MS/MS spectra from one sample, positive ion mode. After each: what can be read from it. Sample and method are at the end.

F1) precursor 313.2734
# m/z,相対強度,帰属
57.0704,81,C4H9+
69.0702,41,C5H9+
71.0858,78,C5H11+
81.0700,80,C6H9+
83.0856,46,C6H11+
85.1012,47,C6H13+
95.0856,86,C7H11+
97.1011,46,C7H13+
109.1014,47,C8H13+
313.2739,100,C19H37O3+ precursor
-> Ion formula C19H37O3+; adduct and structure open. Eluted at 525 s.

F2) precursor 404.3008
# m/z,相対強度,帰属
57.0704,24,C4H9+
71.0494,74,C4H7O+
71.0857,28,C5H11+
81.0701,14,C6H9+
85.1012,20,C6H13+
95.0855,15,C7H11+
155.1430,20,C10H19O+
215.1279,59,C11H19O4+
299.2210,100,C17H31O4+
300.2257,8,
-> Likely formula C21H38O6 ([M+NH4]+, ion C21H42NO6+). Class: Glycerolipids. Eluted at 525 s.

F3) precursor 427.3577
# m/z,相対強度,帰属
57.0703,63,C4H9+
71.0859,59,C5H11+
81.0700,49,C6H9+
95.0856,100,C7H11+
109.1011,71,C8H13+
189.1636,49,C14H21+
201.1637,47,C15H21+
215.1791,70,C16H23+
299.2216,73,
409.3467,56,C29H45O+ (loss of H2O)
-> Ion formula C29H47O2+; adduct and structure open. Eluted at 527 s.

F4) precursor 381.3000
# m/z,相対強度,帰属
67.0546,26,C5H7+
69.0702,36,C5H9+
71.0494,100,C4H7O+
81.0700,40,C6H9+
83.0856,29,C6H11+
95.0855,38,C7H11+
97.1012,22,C7H13+
121.1012,27,C9H13+
135.1168,23,C10H15+
381.2998,69,C23H41O4+ precursor
-> Ion formula C23H41O4+; adduct and structure open. Eluted at 530 s.

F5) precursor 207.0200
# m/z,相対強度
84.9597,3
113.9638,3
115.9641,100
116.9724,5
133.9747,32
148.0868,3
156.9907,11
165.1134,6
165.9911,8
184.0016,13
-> Unknown. Eluted at 530 s.

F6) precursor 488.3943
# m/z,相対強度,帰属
57.0704,17,C4H9+
71.0859,33,C5H11+
81.0701,19,C6H9+
83.0856,15,C6H11+
95.0855,17,C7H11+
99.0803,34,C6H11O+
173.1173,100,C9H17O3+
299.2219,16,C17H31O4+
355.2850,22,C21H39O4+
453.3569,58,C27H49O5+ (loss of H2O + NH3)
-> Ion formula C27H54NO6+; adduct and structure open. Class: Glycerolipids. Eluted at 531 s.

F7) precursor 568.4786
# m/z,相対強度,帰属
57.0704,97,C4H9+
59.0496,14,C3H7O+
71.0859,100,C5H11+
85.1013,75,C6H13+
89.0597,40,
97.1013,15,C7H13+
99.1168,15,C7H15+
111.1168,12,C8H15+
213.2211,15,C14H29O+
301.2728,18,C18H37O3+
-> Likely formula C30H62O8 ([M+NH4]+, ion C30H66NO8+). Class: Organooxygen compounds. Eluted at 532 s.

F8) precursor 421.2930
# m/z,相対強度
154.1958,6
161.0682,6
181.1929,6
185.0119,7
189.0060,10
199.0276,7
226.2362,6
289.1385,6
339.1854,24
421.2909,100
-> Unknown. Eluted at 533 s.

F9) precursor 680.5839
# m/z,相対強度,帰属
57.0703,53,C4H9+
67.0546,54,C5H7+
71.0859,100,C5H11+
81.0700,77,C6H9+
95.0857,83,C7H11+
99.0805,75,C6H11O+
109.1011,43,C8H13+
381.3011,79,C23H41O4+
383.3156,96,C23H43O4+
547.4730,43,C35H63O4+
-> [M+NH4]+ of TG 38:2, C41H74O6 (rule-based lipid annotation). Only the total of carbons and double bonds is known. Eluted at 533 s.

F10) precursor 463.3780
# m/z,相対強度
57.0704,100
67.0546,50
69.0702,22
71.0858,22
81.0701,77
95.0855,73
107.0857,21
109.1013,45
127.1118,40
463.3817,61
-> Unknown. Eluted at 533 s.

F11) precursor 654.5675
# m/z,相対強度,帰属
57.0704,36,C4H9+
71.0858,74,C5H11+
81.0701,31,C6H9+
95.0855,54,C7H11+
99.0805,46,C6H11O+
109.1013,31,C8H13+
355.2842,100,C21H39O4+
381.2999,35,C23H41O4+
437.3623,34,C27H49O4+
521.4563,35,C33H61O4+
-> Lipid: TG 36:1 (C39H72O6, [M+NH4]+). Eluted at 534 s.

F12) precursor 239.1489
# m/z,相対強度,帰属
55.0546,9,C4H7+
57.0703,13,C4H9+
81.0702,8,C6H9+
83.0857,6,C6H11+
85.1012,9,C6H13+
89.0597,100,C4H9O2+
91.0542,10,C7H7+
95.0858,9,C7H11+
124.0212,7,
133.0861,34,C6H13O3+
-> Ion formula C10H23O6+; adduct and structure open. Class: Organooxygen compounds. May be an in-source fragment. Eluted at 535 s.

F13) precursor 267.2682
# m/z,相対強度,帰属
57.0704,100,C4H9+
67.0546,44,C5H7+
69.0702,33,C5H9+
71.0858,82,C5H11+
81.0700,52,C6H9+
83.0857,29,C6H11+
85.1012,43,C6H13+
95.0855,67,C7H11+
97.1014,33,C7H13+
109.1012,32,C8H13+
-> Ion formula C18H35O+; adduct and structure open. Class: Fatty Acyls. Eluted at 535 s.

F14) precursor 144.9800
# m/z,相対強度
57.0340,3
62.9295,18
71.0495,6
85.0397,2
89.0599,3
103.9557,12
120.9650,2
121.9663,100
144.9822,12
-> Unassigned. Eluted at 536 s.

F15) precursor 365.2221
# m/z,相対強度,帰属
57.0704,9,C4H9+
71.0860,5,C5H11+
184.8888,6,
251.0814,53,C15H11N2O2+
252.0892,38,C15H12N2O2+•
253.0971,51,C15H13N2O2+
265.0970,100,C16H13N2O2+
266.1006,36,
350.1993,15,C22H26N2O2+•
365.2222,83,C23H29N2O2+ precursor
-> Likely formula C23H28N2O2 ([M+H]+, ion C23H29N2O2+). Eluted at 536 s.
Ranked candidates for C23H28N2O2 [M+H]+: 1-(methylamino)-4-(octylamino)anthracene-9,10-dione, CCCCCCCCNc1ccc(NC)c2c1C(=O)c1ccccc1C2=O 0.47; 1-(2-ethylhexylamino)-4-(methylamino)anthracene-9,10-dione, CCCCC(CC)CNc1ccc(NC)c2c1C(=O)c1ccccc1C2=O 0.18; not listed 0.35

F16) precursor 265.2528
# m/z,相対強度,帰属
57.0703,18,C4H9+
67.0547,30,C5H7+
69.0702,41,C5H9+
81.0702,38,C6H9+
83.0858,39,C6H11+
95.0854,36,C7H11+
97.1012,17,C7H13+
109.1012,32,C8H13+
121.1010,33,C9H13+
265.2529,100,C18H33O+ precursor
-> Ion formula C18H33O+; adduct and structure open. Class: Fatty Acyls. Eluted at 538 s.

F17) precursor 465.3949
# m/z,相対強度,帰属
57.0704,98,C4H9+
67.0545,44,C5H7+
69.0702,53,C5H9+
71.0859,45,C5H11+
81.0701,76,C6H9+
83.0859,38,C6H11+
95.0857,78,C7H11+
97.1015,33,C7H13+
109.1013,40,C8H13+
465.3943,100,C29H53O4+ precursor
-> Likely formula C29H54O5 ([M+H-H2O]+, ion C29H53O4+). Class: Glycerolipids. Eluted at 545 s.

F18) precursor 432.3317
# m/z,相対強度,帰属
57.0703,29,C4H9+
71.0495,76,C4H7O+
71.0858,67,C5H11+
95.0854,24,C7H11+
99.0805,59,C6H11O+
155.1428,34,C10H19O+
166.0866,18,C9H12NO2+
243.1591,91,C13H23O4+
299.2218,100,C17H31O4+
327.2529,98,C19H35O4+
-> Likely formula C23H42O6 ([M+NH4]+, ion C23H46NO6+). Class: Glycerolipids. Eluted at 547 s.

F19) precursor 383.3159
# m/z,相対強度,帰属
57.0704,40,C4H9+
69.0702,11,C5H9+
71.0494,13,C4H7O+
71.0858,100,C5H11+
81.0700,18,C6H9+
85.1013,20,C6H13+
95.0855,31,C7H11+
99.0805,52,C6H11O+
109.1013,17,C8H13+
383.3154,48,C23H43O4+ precursor
-> Ion formula C23H43O4+; adduct and structure open. Class: Glycerolipids. Eluted at 547 s.

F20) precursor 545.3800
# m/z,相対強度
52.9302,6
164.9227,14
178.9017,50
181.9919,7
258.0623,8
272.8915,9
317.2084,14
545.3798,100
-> Not annotated. Eluted at 548 s.

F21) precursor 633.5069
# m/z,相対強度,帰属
57.0704,35,C4H9+
71.0495,37,C4H7O+
71.0859,36,C5H11+
81.0701,21,C6H9+
85.1013,21,C6H13+
95.0856,28,C7H11+
109.1013,18,C8H13+
355.2846,28,C21H39O4+
377.2666,24,C21H38NaO4+
633.5073,100,C37H70NaO6+ precursor
-> Likely formula C37H70O6 ([M+Na]+, ion C37H70NaO6+). Class: Glycerolipids. Eluted at 552 s.

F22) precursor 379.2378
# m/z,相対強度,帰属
251.0815,63,C15H11N2O2+
252.0845,6,
308.1516,100,C19H20N2O2+•
309.1548,13,
321.1601,36,C20H21N2O2+ (loss of C4H10)
322.1629,25,
361.2297,2,
379.2378,81,C24H31N2O2+ precursor
-> Likely formula C24H30N2O2 ([M+H]+, ion C24H31N2O2+). Class: Anthracenes. Eluted at 553 s.
Ranked candidates for C24H30N2O2 [M+H]+: 1,4-bis(pentylamino)anthracene-9,10-dione, CCCCCNc1ccc(NCCCCC)c2c1C(=O)c1ccccc1C2=O 0.48; 1,4-bis(3-methylbutylamino)anthracene-9,10-dione, CC(C)CCNc1ccc(NCCC(C)C)c2c1C(=O)c1ccccc1C2=O 0.05; 1,4-bis(2-methylbutylamino)anthracene-9,10-dione, CCC(C)CNc1ccc(NCC(C)CC)c2c1C(=O)c1ccccc1C2=O 0.04; 1,5-bis(pentylamino)anthracene-9,10-dione, CCCCCNc1cccc2c1C(=O)c1cccc(NCCCCC)c1C2=O 0.03; not listed 0.40

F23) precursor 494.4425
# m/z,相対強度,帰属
57.0704,100,C4H9+
59.0497,49,C3H7O+
69.0703,6,C5H9+
71.0859,91,C5H11+
85.1013,57,C6H13+
95.0856,10,C7H11+
99.1168,9,C7H15+
117.0913,23,C6H13O2+
227.2375,11,C15H31O+
285.2794,7,
-> Likely formula C27H56O6 ([M+NH4]+, ion C27H60NO6+). Class: Organooxygen compounds. Eluted at 556 s.
Ranked candidates for C27H56O6 [M+NH4]+: CCCCCCCCCCCCOCC(C)OCC(C)OCC(C)OCC(C)OCC(C)O (in silico) 0.19; CCCCCCCCCCCCOC(C)COC(C)COC(C)COC(C)COC(C)CO 0.12; not listed 0.69

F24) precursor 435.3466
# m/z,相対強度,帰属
67.0547,44,C5H7+
69.0701,10,C5H9+
71.0859,100,C5H11+
81.0701,67,C6H9+
83.0858,9,C6H11+
93.0701,11,C7H9+
95.0855,59,C7H11+
99.0805,73,C6H11O+
109.1014,26,C8H13+
435.3465,65,C27H47O4+ precursor
-> Ion formula C27H47O4+; adduct and structure open. Eluted at 556 s.

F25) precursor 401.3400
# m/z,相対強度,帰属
69.0703,12,C5H9+
71.0861,12,C5H11+
81.0701,22,C6H9+
83.0859,13,C6H11+
95.0855,37,C7H11+
109.1012,22,C8H13+
159.1168,12,C12H15+
175.1121,31,C12H15O+
383.3304,41,C27H43O+ (loss of H2O)
401.3425,100,C27H45O2+ precursor
-> Ion formula C27H45O2+; adduct and structure open. Class: Steroids and steroid derivatives. Eluted at 557 s.

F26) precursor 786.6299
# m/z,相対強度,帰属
57.0704,53,C4H9+
59.0496,15,C3H7O+
71.0859,44,C5H11+
73.0650,13,C4H9O+
85.1013,37,C6H13+
89.0598,100,
131.1066,13,C7H15O2+
177.1123,9,
184.0735,20,C9H12O4+•
257.2474,21,C16H33O2+
-> Likely formula C41H84O12 ([M+NH4]+, ion C41H88NO12+). Eluted at 558 s.
Ranked candidates for C41H84O12 [M+NH4]+: CCCCCCCCCCCCOCC(C)OCC(C)OCC(C)OCC(C)OCC(C)OCC(C)OCC(C)OCCOCCOCCOCCO (in silico) 0.09; CCCCCCCCCCCCCCOCC(C)OCC(C)OCC(C)OCC(C)OCC(C)OCCOCCOCCOCCOCCOCCO 0.07; CCCCCCCCCCCCCOCC(C)OCC(C)OCC(C)OCC(C)OCC(C)OCC(C)OCCOCCOCCOCCOCCO 0.07; not listed 0.77

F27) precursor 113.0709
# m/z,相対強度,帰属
55.0184,12,C3H3O+ (loss of C2H6N2)
59.0608,63,C2H7N2+ (loss of C3H2O)
68.0499,9,C4H6N+ (loss of CH3NO)
69.0450,9,C3H5N2+ (loss of C2H4O)
70.0654,10,C4H8N+ (loss of HNCO)
71.0607,16,C3H7N2+ (loss of C2H2O)
72.0447,12,C3H6NO+ (loss of C2H3N)
72.0811,12,
96.0443,9,C5H6NO+ (loss of NH3)
113.0710,100,C5H9N2O+ precursor
-> Likely formula C5H8N2O ([M+H]+, ion C5H9N2O+). Eluted at 559 s.
Ranked candidates for C5H8N2O [M+H]+: 2-methyl-4,5-dihydro-1H-pyrimidin-6-one, CC1=NCCC(=O)N1 0.09; N-(1-aminoethylidene)prop-2-enamide, C=CC(=O)N=C(C)N 0.04; 6-Methyl-2,3,4,5-tetrahydropyridazin-3-one, CC1=NNC(=O)CC1 0.04; not listed 0.83

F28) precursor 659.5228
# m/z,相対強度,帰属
57.0704,22,C4H9+
69.0702,16,C5H9+
71.0494,28,C4H7O+
71.0858,20,C5H11+
81.0701,21,C6H9+
95.0856,31,C7H11+
109.1012,18,C8H13+
355.2846,27,C21H39O4+
377.2663,22,C21H38NaO4+
659.5224,100,C39H72NaO6+ precursor
-> Likely formula C39H72O6 ([M+Na]+, ion C39H72NaO6+). Class: Glycerolipids. Eluted at 562 s.

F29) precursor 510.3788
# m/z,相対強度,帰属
71.0495,90,C4H7O+
79.0542,11,C6H7+
81.0700,16,C6H9+
93.0699,18,C7H9+
95.0856,17,C7H11+
107.0856,11,C8H11+
121.1012,14,C9H13+
215.1279,100,C11H19O4+
261.2213,19,C18H29O+
405.3002,68,C25H41O4+
-> Ion formula C29H52NO6+; adduct and structure open. Class: Glycerolipids. Eluted at 563 s.

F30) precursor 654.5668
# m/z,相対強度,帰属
57.0704,24,C4H9+
69.0702,21,C5H9+
71.0494,43,C4H7O+
71.0858,23,C5H11+
81.0701,25,C6H9+
95.0856,38,C7H11+
109.1013,20,C8H13+
355.2845,100,C21H39O4+
409.3312,50,C25H45O4+
549.4878,26,C35H65O4+
-> Likely formula C39H72O6 ([M+NH4]+, ion C39H76NO6+). Class: Glycerolipids. Eluted at 565 s.

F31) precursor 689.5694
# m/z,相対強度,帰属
57.0704,74,C4H9+
71.0858,53,C5H11+
81.0701,33,C6H9+
83.0857,19,C6H11+
85.1013,30,C6H13+
95.0856,53,C7H11+
109.1012,28,C8H13+
411.3474,22,C25H47O4+
433.3291,20,C25H46NaO4+
689.5703,100,C41H78NaO6+ precursor
-> Best ion formula, uncertain: C41H78NaO6+. Eluted at 566 s.

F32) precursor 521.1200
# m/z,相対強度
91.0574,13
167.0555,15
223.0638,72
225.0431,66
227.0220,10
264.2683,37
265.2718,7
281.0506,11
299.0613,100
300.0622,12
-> No annotation. Eluted at 566 s.

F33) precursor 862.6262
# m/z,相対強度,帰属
82.0653,3,C5H8N+
252.2686,10,C17H34N+
264.2685,100,C18H34N+
265.2718,9,
282.2788,11,C18H36NO+
502.4990,3,C34H64NO+
520.5098,11,C34H66NO2+
521.5131,3,
-> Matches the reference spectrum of Hex2Cer 18:1;O2/16:0: C46H87NO13, ion [M+H]+. Double-bond positions are not determined. Compound class: dihexosylceramide. Eluted at 568 s.

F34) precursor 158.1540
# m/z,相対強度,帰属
57.0704,8,C4H9+
64.9777,1,
72.0446,1,
90.9765,3,
100.0757,1,
102.0914,40,C5H12NO+ (loss of C4H8)
103.0949,1,
117.0651,1,
117.9592,3,
158.1540,100,C9H20NO+ precursor
-> Likely formula C9H19NO ([M+H]+, ion C9H20NO+). Eluted at 568 s.

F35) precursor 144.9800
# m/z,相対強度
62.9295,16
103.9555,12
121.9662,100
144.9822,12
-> Unknown. Eluted at 569 s.

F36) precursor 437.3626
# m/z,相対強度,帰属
67.0546,27,C5H7+
69.0702,40,C5H9+
71.0858,100,C5H11+
81.0700,32,C6H9+
83.0857,35,C6H11+
95.0854,40,C7H11+
97.1012,28,C7H13+
99.0804,93,C6H11O+
109.1011,24,C8H13+
437.3621,76,C27H49O4+ precursor
-> Ion formula C27H49O4+; adduct and structure open. Class: Glycerolipids. Eluted at 570 s.

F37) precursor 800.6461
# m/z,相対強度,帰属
57.0704,96,C4H9+
59.0496,26,C3H7O+
71.0858,100,C5H11+
85.1013,84,C6H13+
89.0598,59,
97.1013,23,C7H13+
99.1169,20,C7H15+
111.1169,17,C8H15+
117.0911,21,C6H13O2+
301.2732,21,C18H37O3+
-> Likely formula C42H86O12 ([M+NH4]+, ion C42H90NO12+). Eluted at 571 s.

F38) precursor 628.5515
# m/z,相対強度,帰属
57.0704,43,C4H9+
71.0494,53,C4H7O+
71.0858,40,C5H11+
81.0701,24,C6H9+
85.1013,24,C6H13+
95.0856,40,C7H11+
109.1012,23,C8H13+
355.2845,100,C21H39O4+
383.3157,65,C23H43O4+
523.4720,32,C33H63O4+
-> Likely formula C37H70O6 ([M+NH4]+, ion C37H74NO6+). Eluted at 572 s.

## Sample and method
Species: Escherichia coli
MS platform: Q Exactive
Study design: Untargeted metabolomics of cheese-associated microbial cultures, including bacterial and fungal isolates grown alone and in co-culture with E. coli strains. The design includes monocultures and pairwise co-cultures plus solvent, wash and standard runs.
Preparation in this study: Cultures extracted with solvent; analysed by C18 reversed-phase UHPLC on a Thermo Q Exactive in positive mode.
Method: C18 RP-UHPLC positive, Q Exactive
Project: cheese cultures - Jan 2018
